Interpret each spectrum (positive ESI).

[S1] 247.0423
Major, 30-100%: m/z 247.043 [precursor], 229.032 [C7H10NaO7+]
Moderate, 5-30%: m/z 205.069, 85.028 [C4H5O2+], 223.067, 197.006, 215.019
Minor, 0-5%: m/z 167.031 [C6H8NaO4+], 206.073, 119.019, 157.035 [C3H9O7+], 60.081, 103.039 [C4H7O3+], 98.984
ID: Likely formula C7H12O8 ([M+Na]+, ion C7H12NaO8+). Retention time: 0.3 min.

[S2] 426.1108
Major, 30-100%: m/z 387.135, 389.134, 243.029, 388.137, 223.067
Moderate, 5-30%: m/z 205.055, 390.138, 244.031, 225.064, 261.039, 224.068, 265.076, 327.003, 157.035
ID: Unassigned. Retention time: 0.3 min.

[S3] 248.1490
Major, 30-100%: m/z 85.028 [C4H5O2+], 248.149 [precursor]
Moderate, 5-30%: m/z 103.039 [C4H7O3+], 189.076 [C8H13O5+], 60.081 [C3H10N+], 99.044, 87.044
Minor, 0-5%: m/z 72.081, 118.086, 145.050, 183.113, 84.044, 144.102 [C7H14NO2+]
ID: C11H21NO5, seen as [M+H]+: CAR 4:0;O. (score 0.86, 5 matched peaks). Retention time: 0.4 min.

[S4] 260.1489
Major, 30-100%: m/z 85.029 [C4H5O2+], 260.149 [precursor], 86.097 [C5H12N+], 99.044 [C5H7O2+], 172.943
Moderate, 5-30%: m/z 127.050, 190.954, 195.958, 60.081 [C3H10N+], 112.076 [C6H10NO+], 214.053, 84.045 [C4H6NO+], 116.071 [C5H10NO2+], 143.118
ID: CAR 5:1;O, C12H21NO5, [M+H]+; acylcarnitine by its class-specific fragments. Only the carbons, unsaturation and extra oxygens of the chain are known. Retention time: 0.4 min.

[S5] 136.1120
Major, 30-100%: m/z 91.054 [C7H7+]
Moderate, 5-30%: m/z 136.112 [precursor]
Minor, 0-5%: m/z 92.058, 118.065
ID: Composition C9H14N+; not identified further. Retention time: 0.4 min.

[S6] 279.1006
Major, 30-100%: m/z 150.058 [C5H12NO2S+], 104.053 [C4H10NS+], 133.032 [C5H9O2S+], 84.045 [C4H6NO+]
Moderate, 5-30%: m/z 56.050 [C3H6N+], 130.050 [C5H8NO3+], 118.086, 279.101 [precursor], 136.076, 116.071, 216.069 [C9H14NO3S+], 168.065 [C8H10NO3+], 102.055 [C4H8NO2+], 262.075 [C10H16NO5S+]
ID: Neutral formula C10H18N2O5S ([M+H]+); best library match gamma-Glutamylmethionine, SMILES CSCCC(NC(=O)CCC(N)C(=O)O)C(=O)O. No standard was run, so an isomer is possible. Retention time: 0.4 min.

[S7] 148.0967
Major, 30-100%: m/z 148.097 [precursor], 84.044 [C4H6NO+], 58.066 [C3H8N+], 87.044 [C4H7O2+], 62.060 [C2H8NO+], 103.054, 69.034 [C4H5O+], 116.071 [C5H10NO2+]
Moderate, 5-30%: m/z 102.055 [C4H8NO2+], 85.028 [C4H5O2+], 107.049, 72.081 [C4H10N+], 130.050, 103.039 [C4H7O3+]
ID: Composition C6H14NO3+; not identified further. Retention time: 0.5 min.

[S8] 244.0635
Major, 30-100%: m/z 181.032 [C9H9O2S+], 198.058 [C9H12NO2S+]
Moderate, 5-30%: m/z 151.063 [C8H9NO2+•], 227.037 [C10H11O4S+], 244.063 [precursor], 185.027 [C8H9O3S+], 179.981, 197.992, 123.044 [C7H7O2+], 161.023 [C9H5O3+]
Minor, 0-5%: m/z 199.061, 86.096, 142.032 [C6H8NOS+], 144.102 [C7H14NO2+]
ID: Likely formula C10H13NO4S ([M+H]+, ion C10H14NO4S+). Retention time: 0.5 min.

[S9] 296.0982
Major, 30-100%: m/z 136.062 [C5H6N5+]
Moderate, 5-30%: m/z 296.098 [precursor], 243.086 [C9H13N3O5+•], 237.039, 61.029 [C2H5O2+], 169.050 [C8H9O4+], 113.023 [C5H5O3+], 88.112, 182.082 [C9H12NO3+], 197.080, 141.055 [C7H9O3+], 123.044 [C7H7O2+]
Minor, 0-5%: m/z 165.055, 69.034 [C4H5O+]
ID: Likely formula C11H13N5O5 ([M+H]+, ion C11H14N5O5+). Retention time: 0.5 min.

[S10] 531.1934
Major, 30-100%: m/z 144.066 [C6H10NO3+], 168.066 [C8H10NO3+], 130.050 [C5H8NO3+], 84.045 [C4H6NO+], 182.081 [C9H12NO3+], 213.087 [C9H13N2O4+], 259.092 [C10H15N2O6+], 241.082 [C10H13N2O5+], 196.060 [C9H10NO4+], 102.055 [C4H8NO2+], 150.055 [C8H8NO2+], 147.076 [C5H11N2O3+]
Moderate, 5-30%: m/z 255.097 [C11H15N2O5+], 122.060 [C7H8NO+]
ID: Likely formula C21H30N4O12 ([M+H]+, ion C21H31N4O12+). Retention time: 0.6 min.

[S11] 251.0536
Major, 30-100%: m/z 251.057 [precursor], 126.031 [C6H6O3+•], 139.039 [C7H7O3+], 125.024 [C6H5O3+], 127.039 [C6H7O3+], 165.055 [C9H9O3+], 163.040
Moderate, 5-30%: m/z 148.978, 233.046 [C12H9O5+], 118.087, 84.960, 146.060, 232.929, 223.067
ID: Composition C12H11O6+; not identified further. Retention time: 0.6 min.

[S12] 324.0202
Major, 30-100%: m/z 198.058 [C9H12NO2S+], 181.032 [C9H9O2S+]
Moderate, 5-30%: m/z 278.014 [C9H12NO5S2+], 244.063 [C10H14NO4S+], 151.063 [C8H9NO2+•], 260.989 [C9H9O5S2+], 227.038 [C10H11O4S+], 199.062
Minor, 0-5%: m/z 324.021 [precursor]
ID: Likely formula C10H13NO7S2 ([M+H]+, ion C10H14NO7S2+). Retention time: 0.8 min.

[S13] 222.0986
Major, 30-100%: m/z 165.065 [C6H7N5O+•], 222.095
Moderate, 5-30%: m/z 73.029 [C3H5O2+], 58.066 [C3H8N+], 178.123, 89.060, 119.049, 163.040, 135.044, 199.997, 166.073 [C6H8N5O+], 84.960, 167.070, 150.092
ID: Composition C9H12N5O2+; not identified further. Retention time: 1.2 min.

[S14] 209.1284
Major, 30-100%: m/z 191.118 [C11H15N2O+], 84.960, 150.066, 149.060 [C9H9O2+], 209.130 [precursor]
Moderate, 5-30%: m/z 143.997, 125.987, 145.065 [C10H9O+], 87.044 [C4H7O2+], 102.970, 55.019 [C3H3O+], 203.939, 151.040, 145.148
ID: Composition C11H17N2O2+; not identified further. Retention time: 1.4 min.

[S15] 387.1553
Major, 30-100%: m/z 299.138 [C17H19N2O3+], 253.133 [C16H17N2O+], 341.150 [C19H21N2O4+], 282.112 [C17H16NO3+], 195.138 [C12H19O2+], 295.144 [C18H19N2O2+]
Moderate, 5-30%: m/z 328.118 [C18H18NO5+], 238.123 [C16H16NO+], 387.158 [precursor], 345.143 [C18H21N2O5+], 177.127 [C12H17O+], 254.116 [C13H18O5+•], 236.106 [C16H14NO+], 139.075 [C8H11O2+]
ID: Likely formula C20H22N2O6 ([M+H]+, ion C20H23N2O6+). Retention time: 1.6 min.

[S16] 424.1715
Major, 30-100%: m/z 120.081 [C8H10N+], 166.086 [C9H12NO2+]
Moderate, 5-30%: m/z 295.128 [C14H19N2O5+], 186.091 [C12H12NO+], 84.044 [C4H6NO+], 130.050 [C5H8NO3+], 232.097 [C13H14NO3+], 278.102 [C14H16NO5+], 102.055 [C4H8NO2+]
Minor, 0-5%: m/z 121.084, 167.090, 131.049 [C9H7O+], 241.082, 168.066
ID: Likely formula C19H25N3O8 ([M+H]+, ion C19H26N3O8+). Retention time: 1.6 min.
Ranked candidates for C19H25N3O8 [M+H]+: NC(CCC(=O)NC(CCC(=O)NC(Cc1ccccc1)C(=O)O)C(=O)O)C(=O)O (in silico) 17% | NC(CCC(=O)NC(CCC(=O)O)C(=O)NC(Cc1ccccc1)C(=O)O)C(=O)O (in silico) 3% | other 80%

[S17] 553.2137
Major, 30-100%: m/z 166.086 [C9H12NO2+], 120.081 [C8H10N+], 295.128 [C14H19N2O5+]
Moderate, 5-30%: m/z 130.050 [C5H8NO3+], 186.091 [C12H12NO+], 84.044 [C4H6NO+], 232.097 [C13H14NO3+], 424.171 [C19H26N3O8+], 168.066 [C8H10NO3+], 241.082 [C10H13N2O5+], 278.102 [C14H16NO5+], 102.055 [C4H8NO2+], 259.092 [C10H15N2O6+]
Minor, 0-5%: m/z 121.084
ID: Likely formula C24H32N4O11 ([M+H]+, ion C24H33N4O11+). Retention time: 1.6 min.
Ranked candidates for C24H32N4O11 [M+H]+: NC(CCC(=O)NC(CCC(=O)NC(CCC(=O)NC(Cc1ccccc1)C(=O)O)C(=O)O)C(=O)O)C(=O)O (in silico) 16% | other 84%

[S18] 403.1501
Major, 30-100%: m/z 252.102 [C16H14NO2+], 298.106 [C17H16NO4+], 294.112 [C18H16NO3+], 340.118 [C19H18NO5+]
Moderate, 5-30%: m/z 281.080 [C17H13O4+], 297.122 [C17H17N2O3+], 235.075 [C16H11O2+], 403.149 [precursor], 253.105, 239.070 [C15H11O3+], 385.140 [C20H21N2O6+], 315.133 [C17H19N2O4+], 357.143 [C19H21N2O5+], 322.106 [C19H16NO4+]
ID: Best ion formula, uncertain: C20H23N2O7+. Retention time: 1.6 min.
Ranked candidates for C20H22N2O7 [M+H]+: CC(=O)NC(Cc1ccc(O)c(-c2cc(CC(N)C(=O)O)ccc2O)c1)C(=O)O (in silico) 12% | other 88%

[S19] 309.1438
Major, 30-100%: m/z 120.081 [C8H10N+], 180.102 [C10H14NO2+]
Moderate, 5-30%: m/z 84.044 [C4H6NO+], 186.091 [C12H12NO+], 121.065 [C8H9O+], 292.117 [C15H18NO5+], 163.075 [C10H11O2+], 130.050 [C5H8NO3+]
Minor, 0-5%: m/z 121.084, 181.105, 131.049, 309.143 [precursor]
ID: Likely formula C15H20N2O5 ([M+H]+, ion C15H21N2O5+). Retention time: 1.9 min.
Ranked candidates for C15H20N2O5 [M+H]+: COC(=O)C(Cc1ccccc1)NC(=O)CCC(N)C(=O)O (in silico) 23% | other 77%

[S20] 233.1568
Major, 30-100%: m/z 233.157 [precursor], 75.026 [C3H7S+]
Moderate, 5-30%: m/z 167.143 [C11H19O+], 103.021 [C4H7OS+], 149.132 [C11H17+], 61.011 [C2H5S+], 83.049 [C5H7O+], 84.960, 93.070 [C7H9+], 131.053 [C6H11OS+]
Minor, 0-5%: m/z 107.086 [C8H11+], 210.951, 215.146 [C12H23OS+], 123.117 [C9H15+]
ID: Likely formula C12H24O2S ([M+H]+, ion C12H25O2S+). Retention time: 2.0 min.
Ranked candidates for C12H24O2S [M+H]+: 11-methylsulfanylundecanoic acid, CSCCCCCCCCCCC(=O)O 13% | CCCSCCCCCCCCC(=O)O (in silico) 4% | other 83%

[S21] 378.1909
Major, 30-100%: m/z 378.191 [precursor]
Moderate, 5-30%: m/z 69.034 [C4H5O+], 195.102 [C11H15O3+], 129.054 [C6H9O3+], 147.065 [C6H11O4+], 177.091 [C11H13O2+], 111.044 [C6H7O2+], 196.106
Minor, 0-5%: m/z 165.075 [C6H13O5+], 83.049 [C5H7O+], 199.084 [C9H13NO4+•], 72.081 [C4H10N+], 95.012 [C5H3O2+], 360.179 [C20H26NO5+]
ID: Best ion formula, uncertain: C20H28NO6+. Retention time: 2.2 min.

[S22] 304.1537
Major, 30-100%: m/z 182.118 [C10H16NO2+], 304.154 [precursor]
Moderate, 5-30%: m/z 82.065 [C5H8N+], 150.091 [C9H12NO+], 74.097
Minor, 0-5%: m/z 105.034 [C7H5O+ benzoyl]
ID: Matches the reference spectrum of Cocaine. Formula C17H21NO4, ion [M+H]+, structure COC(=O)C1C(OC(=O)c2ccccc2)CC2CCC1N2C. Retention time: 2.3 min.

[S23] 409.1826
Major, 30-100%: m/z 270.152 [C14H24NO2S+], 122.027 [C3H8NO2S+], 167.143 [C11H19O+]
Moderate, 5-30%: m/z 83.049 [C5H7O+], 199.115 [C11H19OS+], 288.162 [C14H26NO3S+], 129.073 [C7H13S+], 271.155, 115.021 [C5H7OS+], 224.147 [C13H22NS+]
Minor, 0-5%: m/z 81.070 [C6H9+], 67.054 [C5H7+], 149.133 [C11H17+], 107.086
ID: Likely formula C17H32N2O5S2 ([M+H]+, ion C17H33N2O5S2+). Retention time: 2.3 min.

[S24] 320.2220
Major, 30-100%: m/z 320.222 [precursor], 302.211 [C19H28NO2+]
Moderate, 5-30%: m/z 128.107 [C7H14NO+], 303.215, 175.112 [C12H15O+]
Minor, 0-5%: m/z 210.149 [C12H20NO2+], 93.070 [C7H9+], 136.112, 162.128, 83.049
ID: Likely formula C19H29NO3 ([M+H]+, ion C19H30NO3+). Retention time: 2.3 min.

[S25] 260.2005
Major, 30-100%: m/z 260.201 [precursor]
Moderate, 5-30%: m/z 229.159 [C16H21O+], 161.096 [C11H13O+], 173.096 [C12H13O+]
Minor, 0-5%: m/z 172.943, 197.012, 159.080 [C11H11O+], 219.100, 237.909, 215.110, 147.080 [C10H11O+], 213.970, 93.070 [C7H9+], 120.057 [C8H8O+•]
ID: Composition C17H26NO+; not identified further. Retention time: 2.3 min.

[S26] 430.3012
Major, 30-100%: m/z 133.086 [C6H13O3+], 89.060 [C4H9O2+]
Moderate, 5-30%: m/z 177.113 [C8H17O4+], 87.044 [C4H7O2+], 86.096, 216.123 [C10H18NO4+], 236.149 [C10H22NO5+], 426.903, 207.138 [C13H19O2+], 239.044
Minor, 0-5%: m/z 131.070 [C6H11O3+], 290.125, 52.934, 55.933
ID: Likely formula C19H40O9 ([M+NH4]+, ion C19H44NO9+). Class: Organooxygen compounds. Retention time: 2.3 min.
Ranked candidates for C19H40O9 [M+NH4]+: CC(CO)OCC(C)OCC(C)OCCOCCOCCOCCOCCO (in silico) 15% | CCCOCCOCCOCCOCCOCCOCCOCCOCCO 7% | CC(C)OCCOCCOCCOCCOCCOCCOCCOCCO 4% | CC(O)COC(C)COC(C)COCCOCCOCCOCCOCCO (in silico) 3% | other 71%

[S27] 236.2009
Major, 30-100%: m/z 219.175 [C15H23O+], 177.127 [C12H17O+], 236.201 [precursor], 163.112 [C11H15O+]
Moderate, 5-30%: m/z 201.164 [C15H21+], 109.101 [C8H13+], 135.117 [C10H15+], 95.086 [C7H11+], 121.101 [C9H13+], 145.101, 177.163 [C13H21+], 191.179 [C14H23+], 159.117 [C12H15+], 107.086 [C8H11+]
ID: Composition C15H26NO+; not identified further. Retention time: 2.4 min.

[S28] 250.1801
Major, 30-100%: m/z 163.112 [C11H15O+], 250.180 [precursor], 88.076 [C4H10NO+]
Moderate, 5-30%: m/z 167.107 [C10H15O2+], 67.055 [C5H7+], 164.115
Minor, 0-5%: m/z 83.049
ID: Likely formula C15H23NO2 ([M+H]+, ion C15H24NO2+). Retention time: 2.4 min.

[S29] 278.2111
Major, 30-100%: m/z 58.066 [C3H8N+]
Moderate, 5-30%: m/z 260.201 [C17H26NO+], 278.210 [precursor], 264.025, 121.065 [C8H9O+], 215.143 [C15H19O+]
Minor, 0-5%: m/z 147.081 [C10H11O+]
ID: Putatively Venlafaxine (C17H27NO2, [M+H]+): COc1ccc(C(CN(C)C)C2(O)CCCCC2)cc1 Could also be Zenidolol (Cc1ccc(OCC(O)C(C)NC(C)C)c2c1CCC2). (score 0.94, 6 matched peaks). Retention time: 2.4 min.

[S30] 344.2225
Major, 30-100%: m/z 344.222 [precursor], 326.211 [C21H28NO2+]
Moderate, 5-30%: m/z 89.060, 133.086, 327.208, 147.065, 163.112 [C11H15O+]
Minor, 0-5%: m/z 69.034 [C4H5O+], 222.149 [C13H20NO2+], 91.054 [C7H7+], 129.055 [C6H9O3+], 83.049 [C5H7O+], 107.086 [C8H11+], 67.055 [C5H7+]
ID: Likely formula C21H29NO3 ([M+H]+, ion C21H30NO3+). Retention time: 2.4 min.
Ranked candidates for C21H29NO3 [M+H]+: Daphniyunnine B, CC1CN2CC3CCC(=O)C4=C(CCO)CCC45C(=O)C1CC2C35C 21% | CC1CN2CC3CCC4(O)CC(O)C5=C4C4(CC5)C(=O)C1CC2C34C 10% | O=C(O)CCCC=CCC1C2CCC(O2)C1NCCc1ccccc1 5% | other 64%

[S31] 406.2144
Major, 30-100%: m/z 406.214 [precursor], 388.204 [C23H31ClNO2+]
Moderate, 5-30%: m/z 119.086 [C9H11+], 91.054 [C7H7+], 389.207, 216.138 [C14H18NO+], 113.015 [C6H6Cl+], 136.112 [C9H14N+]
Minor, 0-5%: m/z 93.070 [C7H9+], 107.049 [C7H7O+], 95.086 [C7H11+], 127.031 [C7H8Cl+], 188.143 [C13H18N+], 155.062
ID: Likely formula C23H32ClNO3 ([M+H]+, ion C23H33ClNO3+). Retention time: 2.4 min.
Ranked candidates for C23H32ClNO3 [M+H]+: halichlorine, CC1C=CC(O)C=C(Cl)CCOC(=O)C2=CCC3CCCC4(CCCC14)N3C2 19% | other 81%

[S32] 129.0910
Major, 30-100%: m/z 87.044 [C4H7O2+], 69.034 [C4H5O+], 67.055 [C5H7+], 93.070 [C7H9+], 55.055 [C4H7+], 129.091 [precursor], 91.054
Moderate, 5-30%: m/z 95.049 [C6H7O+], 81.070 [C6H9+], 85.028 [C4H5O2+], 86.006, 57.034 [C3H5O+], 83.049 [C5H7O+], 88.953
ID: Likely formula C7H12O2 ([M+H]+, ion C7H13O2+). Retention time: 2.5 min.

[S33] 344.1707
Major, 30-100%: m/z 225.112 [C12H17O4+], 207.102 [C12H15O3+]
Moderate, 5-30%: m/z 165.091 [C10H13O2+], 129.018 [C5H5O4+], 125.096 [C8H13O+], 299.901, 267.122 [C14H19O5+], 249.112 [C14H17O4+], 189.091 [C12H13O2+], 231.102 [C14H15O3+], 97.101 [C7H13+], 226.116, 123.080 [C8H11O+], 107.086 [C8H11+]
ID: Likely formula C16H22O7 ([M+NH4]+, ion C16H26NO7+). Retention time: 2.5 min.

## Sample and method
Source given for the study: environmental samples
Acquired on: Q Exactive
Preparation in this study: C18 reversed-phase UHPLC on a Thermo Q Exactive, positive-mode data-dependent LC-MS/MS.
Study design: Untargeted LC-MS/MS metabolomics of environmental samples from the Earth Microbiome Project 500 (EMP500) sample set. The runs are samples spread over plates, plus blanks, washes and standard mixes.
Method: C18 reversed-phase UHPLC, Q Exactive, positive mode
Dataset: EMP 500 Metabolomics
Repository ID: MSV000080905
